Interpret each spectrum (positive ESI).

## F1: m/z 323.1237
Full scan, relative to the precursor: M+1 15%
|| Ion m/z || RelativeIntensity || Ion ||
|| 60.0446 || 23 ||  ||
|| 70.0288 || 159 || C3H4NO+ ||
|| 72.0806 || 21 ||  ||
|| 84.0812 || 33 ||  ||
|| 86.0969 || 65 || C5H12N+ ||
|| 88.0398 || 144 || C3H6NO2+ ||
|| 120.0808 || 999 || C8H10N+ ||
|| 130.0501 || 50 || C5H8NO3+ ||
|| 134.0811 || 33 ||  ||
|| 158.0449 || 139 || C6H8NO4+ ||
|| 166.0865 || 551 || C9H12NO2+ ||
|| 189.1027 || 30 ||  ||
|| 208.7955 || 35 ||  ||
|| 217.0972 || 27 ||  ||
|| 218.0815 || 21 ||  ||
|| 235.1078 || 95 || C12H15N2O3+ loss of C3H4O3 ||
|| 259.1082 || 65 || C14H15N2O3+ loss of CH2O2 + H2O ||
|| 277.1184 || 26 ||  ||
|| 281.1131 || 103 || C13H17N2O5+ loss of C2H2O ||
|| 323.1250 || 42 || C15H19N2O6+ precursor ||
Annotation: Ion C15H19N2O6+, likely [M+H]+ of C15H18N2O6; structure open. Class: Carboxylic acids and derivatives. Confidence 0.98. Observed at 7.5 min. Energy setting: 30.
Chance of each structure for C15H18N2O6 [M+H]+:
  CC(=O)NC(CC(=O)O)C(=O)NC(Cc1ccccc1)C(=O)O (in silico): 0.21
  not listed: 0.79

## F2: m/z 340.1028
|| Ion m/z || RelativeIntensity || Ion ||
|| 52.0297 || 50 ||  ||
|| 66.9955 || 53 ||  ||
|| 70.0652 || 170 || C4H8N+ ||
|| 72.0809 || 78 || C4H10N+ ||
|| 84.0814 || 263 || C5H10N+ ||
|| 86.0969 || 352 || C5H12N+ ||
|| 120.0808 || 999 || C8H10N+ ||
|| 129.0185 || 86 || C5H5O4+ ||
|| 129.1018 || 101 ||  ||
|| 136.0761 || 232 || C8H10NO+ ||
|| 138.0203 || 71 ||  ||
|| 155.0330 || 56 ||  ||
|| 156.0295 || 204 || C6H6NO4+ ||
|| 166.0859 || 59 || C9H12NO2+ ||
|| 196.0766 || 92 || C13H10NO+ ||
|| 203.1178 || 92 ||  ||
|| 212.0713 || 113 || C13H10NO2+ ||
|| 214.0882 || 85 ||  ||
|| 216.0653 || 58 || C12H10NO3+ ||
|| 230.0815 || 249 || C13H12NO3+ ||
|| 240.0654 || 439 || C14H10NO3+ ||
|| 248.0928 || 195 || C13H14NO4+ loss of C2H4O4 ||
|| 249.1586 || 65 ||  ||
|| 258.0760 || 314 || C14H12NO4+ loss of CH6O4 ||
|| 268.0599 || 200 || C15H10NO4+ loss of H8O4 ||
|| 276.0866 || 744 || C14H14NO5+ loss of CH2O2 + H2O ||
|| 288.2035 || 99 ||  ||
|| 294.0972 || 724 || C14H16NO6+ loss of CH2O2 ||
|| 322.0900 || 140 ||  ||
|| 322.1696 || 95 ||  ||
Annotation: Ion C15H18NO8+, likely [M+H]+ of C15H17NO8; structure open. Class: Carboxylic acids and derivatives. Confidence 0.97. Observed at 7.5 min. Energy setting: 30.
Chance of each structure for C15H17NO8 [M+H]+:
  O=C(O)CC(O)(CC(=O)O)C(=O)NC(Cc1ccccc1)C(=O)O: 0.18
  O=C(O)CC(O)(CC(=O)NC(Cc1ccccc1)C(=O)O)C(=O)O: 0.15
  not listed: 0.67

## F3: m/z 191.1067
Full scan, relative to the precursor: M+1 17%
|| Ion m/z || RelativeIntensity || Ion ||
|| 67.0541 || 33 || C5H7+ ||
|| 73.0282 || 24 ||  ||
|| 79.0543 || 26 ||  ||
|| 91.0543 || 47 || C7H7+ ||
|| 93.0700 || 32 || C7H9+ loss of C5H6O2 ||
|| 95.0493 || 19 ||  ||
|| 105.0702 || 65 || C8H9+ loss of C4H6O2 ||
|| 105.9629 || 45 ||  ||
|| 107.0492 || 18 ||  ||
|| 107.0853 || 51 || C8H11+ loss of C4H4O2 ||
|| 117.0695 || 44 || C9H9+ loss of C3H6O2 ||
|| 119.0855 || 101 || C9H11+ loss of C3H4O2 ||
|| 121.0648 || 23 ||  ||
|| 121.1007 || 24 ||  ||
|| 129.0696 || 37 || C10H9+ loss of C2H6O2 ||
|| 131.0856 || 724 || C10H11+ loss of C2H4O2 ||
|| 139.9823 || 70 ||  ||
|| 145.0653 || 33 || C10H9O+ loss of C2H6O ||
|| 145.1014 || 368 || C11H13+ loss of CH2O2 ||
|| 147.0807 || 84 || C10H11O+ loss of C2H4O ||
|| 149.0595 || 15 ||  ||
|| 149.0961 || 135 || C10H13O+ loss of C2H2O ||
|| 149.9531 || 27 ||  ||
|| 155.0855 || 25 ||  ||
|| 163.0752 || 99 || C10H11O2+ loss of C2H4 ||
|| 163.1117 || 67 || C11H15O+ loss of CO ||
|| 167.9772 || 156 ||  ||
|| 173.0963 || 202 || C12H13O+ loss of H2O ||
|| 191.1065 || 999 || C12H15O2+ precursor ||
Annotation: The ion is C12H15O2+. May be an in-source fragment. Confidence 1.00. Observed at 7.5 min. Energy setting: 30.

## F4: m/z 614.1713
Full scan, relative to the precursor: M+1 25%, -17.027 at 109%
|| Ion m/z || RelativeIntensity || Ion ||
|| 70.0651 || 250 ||  ||
|| 72.0806 || 64 ||  ||
|| 84.0810 || 83 ||  ||
|| 86.0968 || 117 ||  ||
|| 95.1168 || 24 ||  ||
|| 101.0707 || 33 ||  ||
|| 102.0547 || 34 ||  ||
|| 110.0708 || 47 ||  ||
|| 119.0490 || 54 || C8H7O+ ||
|| 120.0808 || 33 ||  ||
|| 129.1019 || 76 ||  ||
|| 130.0863 || 28 ||  ||
|| 140.9966 || 25 ||  ||
|| 147.0444 || 75 || C9H7O2+ ||
|| 147.1125 || 33 ||  ||
|| 175.0391 || 344 || C10H7O3+ ||
|| 181.0489 || 119 || C9H9O4+ ||
|| 207.0433 || 57 ||  ||
|| 207.0654 || 999 || C11H11O4+ ||
|| 213.1233 || 31 ||  ||
|| 245.0828 || 27 ||  ||
|| 415.4105 || 34 ||  ||
|| 430.2310 || 43 ||  ||
|| 484.2549 || 29 ||  ||
Annotation: The ion is C26H32NO16+. Confidence 0.94. Observed at 7.5 min. Energy setting: 30.

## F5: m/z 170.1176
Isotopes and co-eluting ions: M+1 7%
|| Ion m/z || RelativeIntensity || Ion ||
|| 55.0181 || 53 || C3H3O+ ||
|| 55.0545 || 428 || C4H7+ ||
|| 57.0702 || 134 || C4H9+ ||
|| 58.0653 || 34 ||  ||
|| 67.0544 || 255 || C5H7+ ||
|| 69.0336 || 106 || C4H5O+ ||
|| 69.0697 || 60 || C5H9+ ||
|| 72.0444 || 22 ||  ||
|| 79.0545 || 277 || C6H7+ loss of C3H9NO2 ||
|| 81.0703 || 115 || C6H9+ loss of C3H7NO2 ||
|| 82.0658 || 28 ||  ||
|| 83.0493 || 27 ||  ||
|| 83.0860 || 617 || C6H11+ loss of C3H5NO2 ||
|| 86.0605 || 106 || C4H8NO+ loss of C5H8O ||
|| 91.0547 || 22 ||  ||
|| 93.0702 || 173 || C7H9+ loss of C2H7NO2 ||
|| 97.1014 || 999 || C7H13+ loss of C2H3NO2 ||
|| 100.0759 || 65 || C5H10NO+ loss of C4H6O ||
|| 100.1122 || 115 || C6H14N+ loss of C3H2O2 ||
|| 107.0856 || 866 || C8H11+ loss of CH5NO2 ||
|| 109.1013 || 119 || C8H13+ loss of CH3NO2 ||
|| 111.0800 || 44 || C7H11O+ loss of C2H5NO ||
|| 117.0700 || 43 || C9H9+ loss of 2 H2O + NH3 ||
|| 124.1121 || 423 || C8H14N+ loss of CH2O2 ||
|| 125.0961 || 890 || C8H13O+ loss of CH3NO ||
|| 135.0806 || 414 || C9H11O+ loss of H2O + NH3 ||
|| 142.1228 || 374 || C8H16NO+ loss of CO ||
|| 152.1072 || 211 || C9H14NO+ loss of H2O ||
|| 153.0910 || 211 || C9H13O2+ loss of NH3 ||
|| 170.1177 || 770 || C9H16NO2+ precursor ||
Annotation: The ion is C9H16NO2+. Confidence 1.00. Observed at 7.5 min. Energy setting: 30.

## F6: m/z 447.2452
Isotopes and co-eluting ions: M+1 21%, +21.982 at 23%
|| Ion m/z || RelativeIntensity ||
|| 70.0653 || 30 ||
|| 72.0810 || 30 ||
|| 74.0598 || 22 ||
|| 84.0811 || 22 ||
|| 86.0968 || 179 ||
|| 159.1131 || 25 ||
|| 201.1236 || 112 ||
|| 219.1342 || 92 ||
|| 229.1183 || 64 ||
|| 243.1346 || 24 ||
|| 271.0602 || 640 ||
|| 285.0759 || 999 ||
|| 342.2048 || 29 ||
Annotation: Unassigned. Observed at 7.6 min. Energy setting: 30.

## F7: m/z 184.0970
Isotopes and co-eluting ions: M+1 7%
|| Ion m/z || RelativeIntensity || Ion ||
|| 101.9500 || 161 ||  ||
|| 110.0600 || 34 ||  ||
|| 119.9608 || 45 ||  ||
|| 122.0966 || 31 ||  ||
|| 124.0758 || 902 || C7H10NO+ loss of C2H4O2 ||
|| 138.0914 || 236 || C8H12NO+ loss of CH2O2 ||
|| 166.0863 || 307 || C9H12NO2+ loss of H2O ||
|| 184.0968 || 999 || C9H14NO3+ precursor ||
Annotation: Ion C9H14NO3+, likely [M+H]+ of C9H13NO3; structure open. Confidence 0.89. Observed at 7.6 min. Energy setting: 30.
Chance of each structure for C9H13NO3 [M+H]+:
  CC1(C)OC(=O)C2C(=O)NCCC21: 0.07
  O=C(O)CC12CCCN1C(=O)CC2 (in silico): 0.04
  not listed: 0.89

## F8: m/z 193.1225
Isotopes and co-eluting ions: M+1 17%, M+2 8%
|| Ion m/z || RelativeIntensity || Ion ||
|| 67.0543 || 32 ||  ||
|| 91.0546 || 64 || C7H7+ ||
|| 105.0702 || 79 || C8H9+ loss of C4H8O2 ||
|| 107.0857 || 124 || C8H11+ loss of C4H6O2 ||
|| 107.9600 || 34 ||  ||
|| 107.9674 || 26 ||  ||
|| 117.0696 || 28 ||  ||
|| 119.0852 || 27 ||  ||
|| 121.1012 || 37 ||  ||
|| 131.0857 || 58 || C10H11+ loss of C2H6O2 ||
|| 133.1013 || 999 || C10H13+ loss of C2H4O2 ||
|| 135.0802 || 23 ||  ||
|| 147.1169 || 403 || C11H15+ loss of CH2O2 ||
|| 151.1122 || 36 ||  ||
|| 165.1272 || 88 || C11H17O+ loss of CO ||
|| 175.1116 || 153 || C12H15O+ loss of H2O ||
|| 193.1225 || 397 || C12H17O2+ precursor ||
Annotation: The ion is C12H17O2+. Confidence 1.00. Observed at 7.6 min. Energy setting: 30.

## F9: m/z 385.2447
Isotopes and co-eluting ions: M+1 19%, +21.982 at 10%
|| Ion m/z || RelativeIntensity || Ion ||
|| 70.0652 || 744 || C4H8N+ ||
|| 72.0808 || 69 || C4H10N+ ||
|| 84.0812 || 58 || C5H10N+ ||
|| 86.0968 || 146 || C5H12N+ ||
|| 116.0707 || 32 ||  ||
|| 129.1019 || 53 || C6H13N2O+ ||
|| 143.1181 || 88 || C7H15N2O+ ||
|| 169.1336 || 22 ||  ||
|| 192.1017 || 32 ||  ||
|| 215.1391 || 999 || C10H19N2O3+ ||
|| 229.1549 || 348 || C11H21N2O3+ ||
|| 245.0659 || 59 ||  ||
|| 353.1096 || 46 ||  ||
Annotation: Ion C18H33N4O5+, likely [M+H]+ of C18H32N4O5; structure open. Class: Polypeptides. Confidence 0.97. Observed at 7.6 min. Energy setting: 30.
Chance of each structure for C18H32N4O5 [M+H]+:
  CC(C)CC(NC(=O)C1CCCN1C(=O)CNC(=O)C(N)C(C)C)C(=O)O (in silico): 0.04
  CCC(C)C(NC(=O)C1CCCN1C(=O)CNC(=O)C(N)C(C)C)C(=O)O (in silico): 0.04
  CCC(C)C(NC(=O)C1CCCN1C(=O)C(NC(=O)CN)C(C)C)C(=O)O (in silico): 0.03
  not listed: 0.89

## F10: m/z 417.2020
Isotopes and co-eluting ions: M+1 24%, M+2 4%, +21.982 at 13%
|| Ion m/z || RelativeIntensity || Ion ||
|| 72.0808 || 352 || C4H10N+ ||
|| 123.0440 || 140 || C7H7O2+ ||
|| 165.0547 || 135 || C9H9O3+ ||
|| 235.1442 || 51 || C13H19N2O2+ ||
|| 236.1282 || 795 || C13H18NO3+ ||
|| 253.1547 || 622 || C13H21N2O3+ ||
|| 399.1910 || 19 ||  ||
|| 417.2020 || 999 || C22H29N2O6+ precursor ||
Annotation: The ion is C22H29N2O6+. Confidence 1.00. Observed at 7.6 min. Energy setting: 30.

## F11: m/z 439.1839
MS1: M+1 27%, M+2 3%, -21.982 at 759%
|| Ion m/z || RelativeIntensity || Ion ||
|| 84.0810 || 5 || C5H10N+ ||
|| 86.0966 || 6 || C5H12N+ ||
|| 124.1123 || 7 || C8H14N+ ||
|| 375.1683 || 12 || C21H24N2NaO3+ loss of CH2O2 + H2O ||
|| 439.1840 || 999 || C22H28N2NaO6+ precursor ||
Annotation: Ion C22H28N2NaO6+, likely [M+Na]+ of C22H28N2O6; structure open. Class: Phenols. This ion alone may not settle the call. Confidence 0.93. Observed at 7.6 min. Energy setting: 30.

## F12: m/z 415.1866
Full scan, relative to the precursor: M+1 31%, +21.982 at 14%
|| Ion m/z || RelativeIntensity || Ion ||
|| 70.0651 || 64 || C4H8N+ ||
|| 72.0808 || 166 || C4H10N+ ||
|| 84.0812 || 38 ||  ||
|| 86.0969 || 81 || C5H12N+ ||
|| 98.0600 || 29 ||  ||
|| 115.0867 || 72 || C5H11N2O+ ||
|| 116.0703 || 22 ||  ||
|| 123.0440 || 80 || C7H7O2+ ||
|| 145.0287 || 25 ||  ||
|| 163.0391 || 378 || C9H7O3+ ||
|| 165.0552 || 60 || C9H9O3+ ||
|| 208.8509 || 23 ||  ||
|| 234.1124 || 56 || C13H16NO3+ ||
|| 236.1282 || 350 || C13H18NO3+ ||
|| 251.1400 || 37 ||  ||
|| 253.1548 || 999 || C13H21N2O3+ ||
|| 279.1338 || 78 || C14H19N2O4+ ||
|| 415.1876 || 119 || C22H27N2O6+ precursor ||
Annotation: Ion C22H27N2O6+, likely [M+H]+ of C22H26N2O6; structure open. Confidence 0.99. Observed at 7.6 min. Energy setting: 30.
Chance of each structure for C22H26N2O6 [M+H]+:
  O=C(C=Cc1ccc(O)c(O)c1)NCCCCNC(=O)CCc1ccc(O)c(O)c1 (in silico): 0.22
  not listed: 0.78

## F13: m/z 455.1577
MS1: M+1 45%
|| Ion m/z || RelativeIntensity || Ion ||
|| 55.0548 || 19 || C4H7+ ||
|| 70.0651 || 146 || C4H8N+ ||
|| 72.0808 || 217 || C4H10N+ ||
|| 74.0603 || 32 || C3H8NO+ ||
|| 84.0450 || 25 || C4H6NO+ ||
|| 84.0811 || 80 || C5H10N+ ||
|| 86.0969 || 169 || C5H12N+ ||
|| 110.0711 || 49 ||  ||
|| 116.0703 || 45 || C5H10NO2+ ||
|| 120.0807 || 63 || C8H10N+ ||
|| 129.1022 || 66 || C6H13N2O+ ||
|| 130.0864 || 20 || C6H12NO2+ ||
|| 136.0752 || 21 || C8H10NO+ ||
|| 147.0446 || 101 || C9H7O2+ ||
|| 148.0477 || 62 ||  ||
|| 163.0386 || 45 || C9H7O3+ ||
|| 204.1030 || 23 || C12H14NO2+ ||
|| 205.1046 || 25 ||  ||
|| 213.0872 || 20 || C9H13N2O4+ ||
|| 220.0969 || 83 || C12H14NO3+ ||
|| 221.1006 || 93 ||  ||
|| 224.9361 || 20 ||  ||
|| 292.2029 || 45 ||  ||
|| 293.2067 || 51 ||  ||
|| 308.1960 || 56 ||  ||
|| 309.1989 || 68 ||  ||
|| 328.1646 || 21 ||  ||
|| 341.2050 || 31 ||  ||
|| 455.1568 || 999 || C22H28KN2O6+ precursor ||
Annotation: Ion C22H28KN2O6+, likely [M+K]+ of C22H28N2O6; structure open. Class: Phenols. This ion alone may not settle the call. Confidence 0.93. Observed at 7.6 min. Energy setting: 30.

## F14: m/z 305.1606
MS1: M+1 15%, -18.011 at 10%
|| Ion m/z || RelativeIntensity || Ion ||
|| 70.0652 || 999 || C4H8N+ ||
|| 84.0812 || 27 ||  ||
|| 86.0967 || 35 ||  ||
|| 112.0869 || 563 || C5H10N3+ ||
|| 177.0549 || 38 ||  ||
|| 259.1071 || 25 ||  ||
|| 287.1035 || 24 ||  ||
|| 305.1607 || 464 || C15H21N4O3+ precursor ||
Annotation: Ion formula probably C15H21N4O3+. Confidence 0.54. Observed at 7.6 min. Energy setting: 30.
Chance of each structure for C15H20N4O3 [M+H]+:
  COc1cc(C=CC(=O)NC2CCCN2C(=N)N)ccc1O (in silico): 0.13
  not listed: 0.87

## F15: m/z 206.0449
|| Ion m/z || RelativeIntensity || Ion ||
|| 73.0283 || 90 ||  ||
|| 86.0967 || 41 ||  ||
|| 116.0521 || 66 ||  ||
|| 160.0971 || 54 ||  ||
|| 188.0343 || 999 || C10H6NO3+ loss of H2O ||
|| 206.0453 || 540 || C10H8NO4+ precursor ||
Annotation: Ion C10H8NO4+, likely [M+H]+ of C10H7NO4; structure open. Confidence 0.74. Observed at 7.7 min. Energy setting: 30.
Chance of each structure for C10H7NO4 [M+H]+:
  7-hydroxy-4-oxo-1H-quinoline-3-carboxylic acid, O=C(O)c1c[nH]c2cc(O)ccc2c1=O: 0.26
  2H-isoindole-1,3-dicarboxylic acid, O=C(O)c1[nH]c(C(=O)O)c2ccccc12: 0.05
  9-hydroxy-4-oxoquinolizine-3-carboxylic acid, O=C(O)c1ccc2c(O)cccn2c1=O: 0.03
  not listed: 0.66

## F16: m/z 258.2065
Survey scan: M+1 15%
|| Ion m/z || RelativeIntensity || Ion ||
|| 70.0651 || 20 || C4H8N+ ||
|| 84.0812 || 9 ||  ||
|| 86.0966 || 7 ||  ||
|| 95.0856 || 6 ||  ||
|| 129.1016 || 11 ||  ||
|| 195.1005 || 9 ||  ||
|| 209.0517 || 15 ||  ||
|| 222.1853 || 50 || C14H24NO+ loss of 2 H2O ||
|| 240.1958 || 307 || C14H26NO2+ loss of H2O ||
|| 258.2064 || 999 || C14H28NO3+ precursor ||
Annotation: Ion C14H28NO3+, likely [M+H]+ of C14H27NO3; structure open. Confidence 0.93. Observed at 7.7 min. Energy setting: 30.
Chance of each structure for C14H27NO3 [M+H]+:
  CC1NC(CCCCCCCC(=O)O)CCC1O: 0.21
  not listed: 0.79

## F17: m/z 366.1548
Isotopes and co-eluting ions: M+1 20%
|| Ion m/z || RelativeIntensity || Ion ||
|| 54.9164 || 23 ||  ||
|| 70.0650 || 97 ||  ||
|| 72.0808 || 50 ||  ||
|| 84.0809 || 60 ||  ||
|| 86.0969 || 231 ||  ||
|| 110.0714 || 24 ||  ||
|| 116.0704 || 44 ||  ||
|| 120.0811 || 39 ||  ||
|| 120.1025 || 24 ||  ||
|| 123.0440 || 86 || C7H7O2+ ||
|| 129.1022 || 39 ||  ||
|| 131.0486 || 40 ||  ||
|| 136.0622 || 28 ||  ||
|| 149.0598 || 511 || C9H9O2+ ||
|| 155.0273 || 23 ||  ||
|| 161.0598 || 545 || C10H9O2+ ||
|| 171.9787 || 25 ||  ||
|| 177.0548 || 68 || C10H9O3+ ||
|| 191.0700 || 65 || C11H11O3+ ||
|| 195.0649 || 68 || C10H11O4+ ||
|| 203.0697 || 116 || C12H11O3+ ||
|| 210.0002 || 28 ||  ||
|| 210.0187 || 38 ||  ||
|| 221.0809 || 999 || C12H13O4+ ||
|| 221.1056 || 50 ||  ||
|| 237.1615 || 25 ||  ||
|| 307.7342 || 29 ||  ||
|| 313.0641 || 27 ||  ||
|| 313.1071 || 597 || C18H17O5+ loss of 2 H2O + NH3 ||
|| 331.1170 || 31 ||  ||
Annotation: The ion is C18H24NO7+. Confidence 1.00. Observed at 7.7 min. Energy setting: 30.

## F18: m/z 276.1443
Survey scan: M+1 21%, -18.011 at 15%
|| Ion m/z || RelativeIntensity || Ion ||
|| 70.0650 || 97 ||  ||
|| 84.0811 || 115 ||  ||
|| 86.0971 || 205 ||  ||
|| 99.0441 || 364 || C5H7O2+ ||
|| 161.0965 || 240 || C11H13O+ ||
|| 163.0759 || 426 || C10H11O2+ ||
|| 177.0912 || 275 || C11H13O2+ loss of CH9NO4 ||
|| 181.0867 || 150 || C10H13O3+ loss of C2H9NO3 ||
|| 189.1045 || 106 ||  ||
|| 209.1463 || 289 ||  ||
|| 223.0970 || 975 || C12H15O4+ loss of 2 H2O + NH3 ||
|| 241.1067 || 999 || C12H17O5+ loss of H2O + NH3 ||
Annotation: The ion is C12H22NO6+. Confidence 0.94. Observed at 7.7 min. Energy setting: 30.

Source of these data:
Acquired on: Thermo Q Exactive Orbitrap
Run type: pooled QC
Sample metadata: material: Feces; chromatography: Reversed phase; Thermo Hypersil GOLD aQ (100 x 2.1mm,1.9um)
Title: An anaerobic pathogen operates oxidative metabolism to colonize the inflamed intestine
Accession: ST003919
